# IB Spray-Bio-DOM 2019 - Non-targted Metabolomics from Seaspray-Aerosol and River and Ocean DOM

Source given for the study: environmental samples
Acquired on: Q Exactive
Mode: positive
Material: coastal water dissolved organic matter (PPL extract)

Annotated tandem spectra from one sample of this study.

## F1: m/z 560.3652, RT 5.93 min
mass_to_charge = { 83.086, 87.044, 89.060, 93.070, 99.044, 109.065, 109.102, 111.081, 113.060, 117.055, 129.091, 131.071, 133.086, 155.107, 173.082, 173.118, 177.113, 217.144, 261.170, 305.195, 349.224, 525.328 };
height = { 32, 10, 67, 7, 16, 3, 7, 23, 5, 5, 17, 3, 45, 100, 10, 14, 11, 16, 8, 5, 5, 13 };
C25H54NO12+; most likely C25H50O12 as [M+NH4]+. No structure assigned. Estimated probability 0.97.
Peaks:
83.086: C6H11+
87.044: C4H7O2+
89.060: C4H9O2+
93.070: C7H9+
99.044: C5H7O2+
109.102: C8H13+
111.081: C7H11O+
113.060: C6H9O2+
117.055: C5H9O3+
129.091: C7H13O2+
133.086: C6H13O3+
155.107: C9H15O2+
173.082: C8H13O4+
173.118: C9H17O3+
177.113: C8H17O4+
217.144: C11H21O4+
261.170: C13H25O5+
525.328: C25H49O11+ (H2O + NH3 lost)

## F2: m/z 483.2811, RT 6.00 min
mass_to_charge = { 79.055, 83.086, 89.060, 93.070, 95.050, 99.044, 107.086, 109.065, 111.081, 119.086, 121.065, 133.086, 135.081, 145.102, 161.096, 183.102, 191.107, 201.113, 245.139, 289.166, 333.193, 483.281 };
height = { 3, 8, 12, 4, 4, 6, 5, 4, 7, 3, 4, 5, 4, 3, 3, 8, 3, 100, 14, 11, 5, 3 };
C22H43O11+; most likely C22H42O11 as [M+H]+. No structure assigned. Estimated probability 0.91.
Peaks:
83.086: C6H11+
89.060: C4H9O2+
93.070: C7H9+
99.044: C5H7O2+
107.086: C8H11+
109.065: C7H9O+
111.081: C7H11O+
121.065: C8H9O+
133.086: C6H13O3+
183.102: C10H15O3+
201.113: C10H17O4+
245.139: C12H21O5+
289.166: C14H25O6+
483.281: C22H43O11+ precursor

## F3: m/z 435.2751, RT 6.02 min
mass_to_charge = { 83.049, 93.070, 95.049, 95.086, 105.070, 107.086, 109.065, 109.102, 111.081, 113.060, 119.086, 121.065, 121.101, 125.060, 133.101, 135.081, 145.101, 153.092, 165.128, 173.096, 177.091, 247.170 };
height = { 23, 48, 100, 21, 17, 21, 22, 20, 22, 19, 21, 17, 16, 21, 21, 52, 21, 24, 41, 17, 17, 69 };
Ion formula C25H39O6+; adduct and structure open. Estimated probability 0.97.
Peaks:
83.049: C5H7O+
93.070: C7H9+
95.049: C6H7O+
95.086: C7H11+
105.070: C8H9+
107.086: C8H11+
109.065: C7H9O+
109.102: C8H13+
111.081: C7H11O+
113.060: C6H9O2+
119.086: C9H11+
121.065: C8H9O+
121.101: C9H13+
125.060: C7H9O2+
133.101: C10H13+
135.081: C9H11O+
145.101: C11H13+
153.092: C9H13O2+
165.128: C11H17O+
173.096: C12H13O+
177.091: C11H13O2+
247.170: C16H23O2+

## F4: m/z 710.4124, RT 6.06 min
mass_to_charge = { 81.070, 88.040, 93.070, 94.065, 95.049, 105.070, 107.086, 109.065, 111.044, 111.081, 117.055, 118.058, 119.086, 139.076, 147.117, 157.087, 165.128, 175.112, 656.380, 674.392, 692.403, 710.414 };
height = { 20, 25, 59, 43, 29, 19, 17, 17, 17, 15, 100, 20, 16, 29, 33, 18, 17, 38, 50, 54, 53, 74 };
Ion formula C37H60NO12+; adduct and structure open. Estimated probability 0.97.
Peaks:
81.070: C6H9+
88.040: C3H6NO2+
93.070: C7H9+
94.065: C6H8N+
95.049: C6H7O+
105.070: C8H9+
107.086: C8H11+
109.065: C7H9O+
111.044: C6H7O2+
111.081: C7H11O+
117.055: C5H9O3+
119.086: C9H11+
139.076: C8H11O2+
147.117: C11H15+
157.087: C8H13O3+
165.128: C11H17O+
175.112: C12H15O+
656.380: C37H54NO9+ (3 H2O lost)
674.392: C37H56NO10+ (2 H2O lost)
692.403: C37H58NO11+ (H2O lost)
710.414: C37H60NO12+ precursor

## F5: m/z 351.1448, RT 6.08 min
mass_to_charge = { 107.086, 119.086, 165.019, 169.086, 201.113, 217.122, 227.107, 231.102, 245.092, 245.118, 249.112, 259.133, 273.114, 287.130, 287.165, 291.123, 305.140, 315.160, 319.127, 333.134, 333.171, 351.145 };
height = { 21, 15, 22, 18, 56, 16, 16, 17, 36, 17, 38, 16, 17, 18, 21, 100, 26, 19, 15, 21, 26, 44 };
Ion formula probably C18H23O7+. Estimated probability 0.78.
Peaks:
107.086: C8H11+
119.086: C9H11+
165.019: C8H5O4+
169.086: C9H13O3+
201.113: C10H17O4+
217.122: C14H17O2+
227.107: C15H15O2+
231.102: C14H15O3+
245.118: C15H17O3+
249.112: C14H17O4+
259.133: C16H19O3+ (C2H4O4 lost)
291.123: C16H19O5+ (C2H4O2 lost)
305.140: C17H21O5+ (CH2O2 lost)
333.134: C18H21O6+ (H2O lost)
351.145: C18H23O7+ precursor

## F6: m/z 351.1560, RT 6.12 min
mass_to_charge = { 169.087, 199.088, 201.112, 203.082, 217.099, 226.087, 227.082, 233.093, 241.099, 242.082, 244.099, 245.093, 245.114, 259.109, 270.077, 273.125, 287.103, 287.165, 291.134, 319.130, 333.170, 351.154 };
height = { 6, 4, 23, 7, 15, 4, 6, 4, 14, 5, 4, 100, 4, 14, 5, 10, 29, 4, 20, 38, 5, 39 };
Ion formula C17H23N2O6+; adduct and structure open. Estimated probability 0.98.
Peaks:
169.087: C9H13O3+
201.112: C10H17O4+
203.082: C11H11N2O2+
242.082: C14H12NO3+
245.093: C13H13N2O3+
245.114: C10H17N2O5+
270.077: C15H12NO4+ (C2H11NO2 lost)
273.125: C15H17N2O3+ (C2H6O3 lost)
287.103: C15H15N2O4+ (C2H8O2 lost)
291.134: C15H19N2O4+ (C2H4O2 lost)
319.130: C16H19N2O5+ (CH4O lost)
351.154: C17H23N2O6+ precursor

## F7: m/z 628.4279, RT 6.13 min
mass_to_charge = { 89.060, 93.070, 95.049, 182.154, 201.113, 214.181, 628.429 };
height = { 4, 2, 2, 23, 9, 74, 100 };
Not annotated.

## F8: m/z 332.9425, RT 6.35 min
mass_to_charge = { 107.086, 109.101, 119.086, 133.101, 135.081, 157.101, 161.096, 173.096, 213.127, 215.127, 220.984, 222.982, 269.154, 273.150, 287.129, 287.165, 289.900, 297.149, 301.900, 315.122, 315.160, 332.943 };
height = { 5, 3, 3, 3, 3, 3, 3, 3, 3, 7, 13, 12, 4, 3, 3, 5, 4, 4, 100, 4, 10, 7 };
No confident match or formula.

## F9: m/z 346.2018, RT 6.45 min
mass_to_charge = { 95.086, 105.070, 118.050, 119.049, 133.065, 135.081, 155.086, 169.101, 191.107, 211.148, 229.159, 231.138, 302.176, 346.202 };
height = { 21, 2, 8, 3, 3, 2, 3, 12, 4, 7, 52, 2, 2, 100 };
Ion formula C20H28NO4+; adduct and structure open. Estimated probability 1.00.
Peaks:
95.086: C7H11+
105.070: C8H9+
118.050: C4H8NO3+
119.049: C8H7O+
133.065: C9H9O+
135.081: C9H11O+
155.086: C12H11+
169.101: C13H13+
191.107: C12H15O2+
211.148: C16H19+
229.159: C16H21O+
302.176: C18H24NO3+ (C2H4O lost)
346.202: C20H28NO4+ precursor

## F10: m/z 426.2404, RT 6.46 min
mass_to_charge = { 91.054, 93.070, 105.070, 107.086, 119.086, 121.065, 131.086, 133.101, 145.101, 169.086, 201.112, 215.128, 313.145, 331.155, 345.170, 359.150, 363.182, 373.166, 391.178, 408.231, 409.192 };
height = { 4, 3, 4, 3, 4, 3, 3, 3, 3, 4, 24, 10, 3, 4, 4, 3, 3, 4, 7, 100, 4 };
Formula C22H36NO5P ([M+H]+), rings plus double bonds: 6. No structure assigned.
Peaks:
119.086: C9H11+
408.231: C22H35NO4P+ (H2O lost)

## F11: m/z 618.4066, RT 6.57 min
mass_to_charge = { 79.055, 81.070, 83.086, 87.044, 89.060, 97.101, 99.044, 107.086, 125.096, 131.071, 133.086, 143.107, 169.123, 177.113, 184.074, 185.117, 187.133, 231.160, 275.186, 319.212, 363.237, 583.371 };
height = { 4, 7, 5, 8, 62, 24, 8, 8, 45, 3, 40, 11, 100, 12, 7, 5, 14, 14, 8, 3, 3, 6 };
C28H60NO13+; most likely C28H56O13 as [M+NH4]+. No structure assigned. Estimated probability 0.99.
Peaks:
79.055: C6H7+
81.070: C6H9+
83.086: C6H11+
87.044: C4H7O2+
89.060: C4H9O2+
97.101: C7H13+
99.044: C5H7O2+
107.086: C8H11+
125.096: C8H13O+
133.086: C6H13O3+
143.107: C8H15O2+
169.123: C10H17O2+
177.113: C8H17O4+
185.117: C10H17O3+
187.133: C10H19O3+
231.160: C12H23O4+
275.186: C14H27O5+
583.371: C28H55O12+ (H2O + NH3 lost)

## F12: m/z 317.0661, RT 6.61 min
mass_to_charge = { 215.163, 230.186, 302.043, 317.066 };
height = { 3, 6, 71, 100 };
Ion formula C16H13O7+; adduct and structure open. Class: Flavonoids. Estimated probability 1.00.
Peaks:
302.043: C15H10O7+•
317.066: C16H13O7+ precursor

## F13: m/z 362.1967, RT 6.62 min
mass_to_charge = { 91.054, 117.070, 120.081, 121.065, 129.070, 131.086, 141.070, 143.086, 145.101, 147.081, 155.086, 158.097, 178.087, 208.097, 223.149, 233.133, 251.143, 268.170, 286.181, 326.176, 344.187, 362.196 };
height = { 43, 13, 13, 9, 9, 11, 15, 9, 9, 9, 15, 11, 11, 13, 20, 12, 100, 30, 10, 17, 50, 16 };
Ion formula C20H28NO5+; adduct and structure open. Estimated probability 1.00.
Peaks:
91.054: C7H7+
117.070: C9H9+
120.081: C8H10N+
121.065: C8H9O+
129.070: C10H9+
131.086: C10H11+
141.070: C11H9+
143.086: C11H11+
145.101: C11H13+
147.081: C10H11O+
155.086: C12H11+
158.097: C11H12N+
178.087: C10H12NO2+
208.097: C11H14NO3+
223.149: C17H19+
233.133: C18H17+
251.143: C18H19O+
268.170: C18H22NO+ (C2H6O4 lost)
286.181: C18H24NO2+ (C2H4O3 lost)
326.176: C20H24NO3+ (2 H2O lost)
344.187: C20H26NO4+ (H2O lost)
362.196: C20H28NO5+ precursor

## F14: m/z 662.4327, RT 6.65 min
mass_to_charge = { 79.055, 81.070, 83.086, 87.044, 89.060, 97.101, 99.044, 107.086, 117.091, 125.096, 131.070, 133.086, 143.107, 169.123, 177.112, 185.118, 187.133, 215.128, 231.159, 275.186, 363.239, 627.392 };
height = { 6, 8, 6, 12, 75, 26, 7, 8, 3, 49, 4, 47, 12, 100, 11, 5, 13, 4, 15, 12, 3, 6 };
C30H64NO14+; most likely C30H60O14 as [M+NH4]+. No structure assigned. Estimated probability 0.98.
Peaks:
79.055: C6H7+
81.070: C6H9+
83.086: C6H11+
87.044: C4H7O2+
89.060: C4H9O2+
97.101: C7H13+
99.044: C5H7O2+
107.086: C8H11+
125.096: C8H13O+
133.086: C6H13O3+
143.107: C8H15O2+
169.123: C10H17O2+
177.112: C8H17O4+
185.118: C10H17O3+
187.133: C10H19O3+
231.159: C12H23O4+
275.186: C14H27O5+

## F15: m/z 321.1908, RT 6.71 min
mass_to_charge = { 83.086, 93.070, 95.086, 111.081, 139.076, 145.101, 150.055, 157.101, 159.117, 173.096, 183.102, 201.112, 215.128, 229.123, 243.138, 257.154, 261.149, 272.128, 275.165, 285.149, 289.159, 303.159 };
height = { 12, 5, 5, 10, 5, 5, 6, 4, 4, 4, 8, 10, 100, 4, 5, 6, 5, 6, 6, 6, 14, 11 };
C15H29O7+; most likely C15H28O7 as [M+H]+. No structure assigned. Estimated probability 0.99.
Peaks:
83.086: C6H11+
93.070: C7H9+
95.086: C7H11+
111.081: C7H11O+
139.076: C8H11O2+
145.101: C11H13+
157.101: C12H13+
159.117: C12H15+
173.096: C12H13O+
201.112: C10H17O4+
215.128: C11H19O4+

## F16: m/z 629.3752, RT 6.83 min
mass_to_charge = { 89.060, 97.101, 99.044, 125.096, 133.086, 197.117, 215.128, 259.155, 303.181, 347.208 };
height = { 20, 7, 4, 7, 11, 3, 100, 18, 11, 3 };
C29H57O14+; most likely C29H56O14 as [M+H]+. No structure assigned. Estimated probability 0.95.
Peaks:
89.060: C4H9O2+
97.101: C7H13+
125.096: C8H13O+
133.086: C6H13O3+
215.128: C11H19O4+
259.155: C13H23O5+
303.181: C15H27O6+
Structure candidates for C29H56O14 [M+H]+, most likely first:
0.14 O=C(O)CCCCCCCC(=O)OCCOCCOCCOCCOCCOCCOCCOCCOCCOCCO (in silico)
0.03 O=C(CCCCCCCC(=O)OCCOCCOCCOCCOCCO)OCCOCCOCCOCCOCCO (in silico)
0.03 O=C(CCCCCCCC(=O)OCCOCCOCCOCCOCCOCCO)OCCOCCOCCOCCO (in silico)
0.80 other

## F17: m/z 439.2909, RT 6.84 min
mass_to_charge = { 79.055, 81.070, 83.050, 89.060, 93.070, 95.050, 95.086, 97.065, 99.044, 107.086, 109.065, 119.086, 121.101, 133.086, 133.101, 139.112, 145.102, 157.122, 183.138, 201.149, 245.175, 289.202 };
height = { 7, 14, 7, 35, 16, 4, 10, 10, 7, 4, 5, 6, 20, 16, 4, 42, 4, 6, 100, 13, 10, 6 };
C21H43O9+; most likely C21H42O9 as [M+H]+. No structure assigned. Estimated probability 0.96.
Peaks:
79.055: C6H7+
81.070: C6H9+
83.050: C5H7O+
89.060: C4H9O2+
93.070: C7H9+
95.050: C6H7O+
95.086: C7H11+
97.065: C6H9O+
99.044: C5H7O2+
107.086: C8H11+
109.065: C7H9O+
119.086: C9H11+
121.101: C9H13+
133.086: C6H13O3+
133.101: C10H13+
139.112: C9H15O+
145.102: C11H13+
157.122: C9H17O2+
183.138: C11H19O2+
201.149: C11H21O3+
245.175: C13H25O4+
289.202: C15H29O5+
Structure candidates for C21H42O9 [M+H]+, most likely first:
0.17 O=C(CCCCCCCCO)OCCOCCOCCOCCOCCOCCO (in silico)
0.83 other

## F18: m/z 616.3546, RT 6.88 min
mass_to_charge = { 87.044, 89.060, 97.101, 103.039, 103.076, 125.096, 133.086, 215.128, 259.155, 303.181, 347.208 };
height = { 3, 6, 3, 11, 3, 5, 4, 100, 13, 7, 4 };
C27H54NO14+; most likely C27H50O14 as [M+NH4]+. No structure assigned. Class: Carboxylic acids and derivatives. Estimated probability 0.99.
Peaks:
89.060: C4H9O2+
103.039: C4H7O3+
125.096: C8H13O+
133.086: C6H13O3+
215.128: C11H19O4+
259.155: C13H23O5+
303.181: C15H27O6+
347.208: C17H31O7+

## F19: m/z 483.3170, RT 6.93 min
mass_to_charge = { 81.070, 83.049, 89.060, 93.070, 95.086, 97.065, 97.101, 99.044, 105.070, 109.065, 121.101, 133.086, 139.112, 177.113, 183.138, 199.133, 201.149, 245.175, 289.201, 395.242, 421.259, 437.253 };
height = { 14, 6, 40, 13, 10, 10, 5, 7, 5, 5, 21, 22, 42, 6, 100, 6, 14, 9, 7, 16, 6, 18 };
C23H47O10+; most likely C23H46O10 as [M+H]+. No structure assigned. Estimated probability 0.97.
Peaks:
81.070: C6H9+
83.049: C5H7O+
89.060: C4H9O2+
93.070: C7H9+
95.086: C7H11+
97.065: C6H9O+
97.101: C7H13+
99.044: C5H7O2+
105.070: C8H9+
109.065: C7H9O+
121.101: C9H13+
133.086: C6H13O3+
139.112: C9H15O+
177.113: C8H17O4+
183.138: C11H19O2+
199.133: C11H19O3+
201.149: C11H21O3+
245.175: C13H25O4+
289.201: C15H29O5+

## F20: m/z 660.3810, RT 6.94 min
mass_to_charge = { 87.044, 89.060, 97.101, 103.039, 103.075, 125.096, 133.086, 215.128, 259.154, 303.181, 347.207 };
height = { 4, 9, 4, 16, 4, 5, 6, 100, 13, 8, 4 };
C29H58NO15+; most likely C29H54O15 as [M+NH4]+. No structure assigned. Class: Carboxylic acids and derivatives. Estimated probability 0.99.
Peaks:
87.044: C4H7O2+
89.060: C4H9O2+
97.101: C7H13+
103.039: C4H7O3+
125.096: C8H13O+
133.086: C6H13O3+
215.128: C11H19O4+
259.154: C13H23O5+
303.181: C15H27O6+
Structure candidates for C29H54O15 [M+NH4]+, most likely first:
0.22 O=C(O)CCCCCCCC(=O)OCCOCCOCCOCCOCCOCCOCCOCCOCCOCC(=O)O (in silico)
0.78 other

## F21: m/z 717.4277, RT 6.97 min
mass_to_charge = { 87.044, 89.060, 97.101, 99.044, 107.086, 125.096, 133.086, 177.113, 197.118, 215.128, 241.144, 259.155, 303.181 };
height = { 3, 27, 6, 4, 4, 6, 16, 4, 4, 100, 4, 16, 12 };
Ion formula C33H65O16+; adduct and structure open. Estimated probability 0.96.
Peaks:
89.060: C4H9O2+
97.101: C7H13+
99.044: C5H7O2+
125.096: C8H13O+
133.086: C6H13O3+
197.118: C11H17O3+
215.128: C11H19O4+
241.144: C13H21O4+
259.155: C13H23O5+
303.181: C15H27O6+

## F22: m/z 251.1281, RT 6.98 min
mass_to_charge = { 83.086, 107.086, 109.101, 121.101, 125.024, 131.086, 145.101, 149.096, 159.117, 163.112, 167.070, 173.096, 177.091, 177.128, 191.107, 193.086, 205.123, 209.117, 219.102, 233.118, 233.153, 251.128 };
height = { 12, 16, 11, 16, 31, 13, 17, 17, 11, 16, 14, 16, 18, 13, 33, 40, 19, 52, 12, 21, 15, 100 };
Ion formula C14H19O4+; adduct and structure open. Estimated probability 1.00.
Peaks:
83.086: C6H11+
107.086: C8H11+
109.101: C8H13+
121.101: C9H13+
125.024: C6H5O3+
131.086: C10H11+
145.101: C11H13+
149.096: C10H13O+
159.117: C12H15+ (C2H4O4 lost)
163.112: C11H15O+ (C3H4O3 lost)
167.070: C9H11O3+ (C5H8O lost)
173.096: C12H13O+ (C2H6O3 lost)
177.091: C11H13O2+ (C3H6O2 lost)
177.128: C12H17O+ (C2H2O3 lost)
191.107: C12H15O2+ (C2H4O2 lost)
193.086: C11H13O3+ (C3H6O lost)
205.123: C13H17O2+ (CH2O2 lost)
209.117: C12H17O3+ (C2H2O lost)
219.102: C13H15O3+ (CH4O lost)
233.118: C14H17O3+ (H2O lost)
251.128: C14H19O4+ precursor

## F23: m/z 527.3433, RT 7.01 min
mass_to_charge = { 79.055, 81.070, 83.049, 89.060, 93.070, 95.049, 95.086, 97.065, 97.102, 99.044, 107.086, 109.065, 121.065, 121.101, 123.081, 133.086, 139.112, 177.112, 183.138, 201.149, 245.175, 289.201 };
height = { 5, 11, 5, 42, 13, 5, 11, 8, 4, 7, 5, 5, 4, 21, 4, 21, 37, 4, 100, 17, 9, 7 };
C25H51O11+; most likely C25H50O11 as [M+H]+. No structure assigned. Class: Fatty Acyls. Estimated probability 0.97.
Peaks:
79.055: C6H7+
81.070: C6H9+
83.049: C5H7O+
89.060: C4H9O2+
93.070: C7H9+
95.049: C6H7O+
95.086: C7H11+
97.065: C6H9O+
97.102: C7H13+
99.044: C5H7O2+
107.086: C8H11+
109.065: C7H9O+
121.065: C8H9O+
121.101: C9H13+
123.081: C8H11O+
133.086: C6H13O3+
139.112: C9H15O+
177.112: C8H17O4+
183.138: C11H19O2+
201.149: C11H21O3+
245.175: C13H25O4+
289.201: C15H29O5+

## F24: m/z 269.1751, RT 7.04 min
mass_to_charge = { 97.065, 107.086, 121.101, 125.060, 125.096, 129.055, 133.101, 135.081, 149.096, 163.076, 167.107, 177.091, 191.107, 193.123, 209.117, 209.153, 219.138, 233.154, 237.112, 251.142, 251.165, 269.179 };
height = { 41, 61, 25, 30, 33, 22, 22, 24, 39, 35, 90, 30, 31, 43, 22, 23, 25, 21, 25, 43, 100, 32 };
Ion formula C15H25O4+; adduct and structure open. Estimated probability 1.00.
Peaks:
97.065: C6H9O+
107.086: C8H11+
121.101: C9H13+
125.060: C7H9O2+
125.096: C8H13O+
129.055: C6H9O3+
133.101: C10H13+
135.081: C9H11O+
149.096: C10H13O+
167.107: C10H15O2+
191.107: C12H15O2+ (C3H10O2 lost)
193.123: C12H17O2+ (C3H8O2 lost)
209.153: C13H21O2+ (C2H4O2 lost)
219.138: C14H19O2+ (CH6O2 lost)
233.154: C15H21O2+ (2 H2O lost)
251.165: C15H23O3+ (H2O lost)

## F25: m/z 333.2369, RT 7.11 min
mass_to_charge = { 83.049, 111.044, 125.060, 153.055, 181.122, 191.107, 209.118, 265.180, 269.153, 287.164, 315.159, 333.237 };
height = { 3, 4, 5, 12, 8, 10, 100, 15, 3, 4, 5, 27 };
Unassigned.
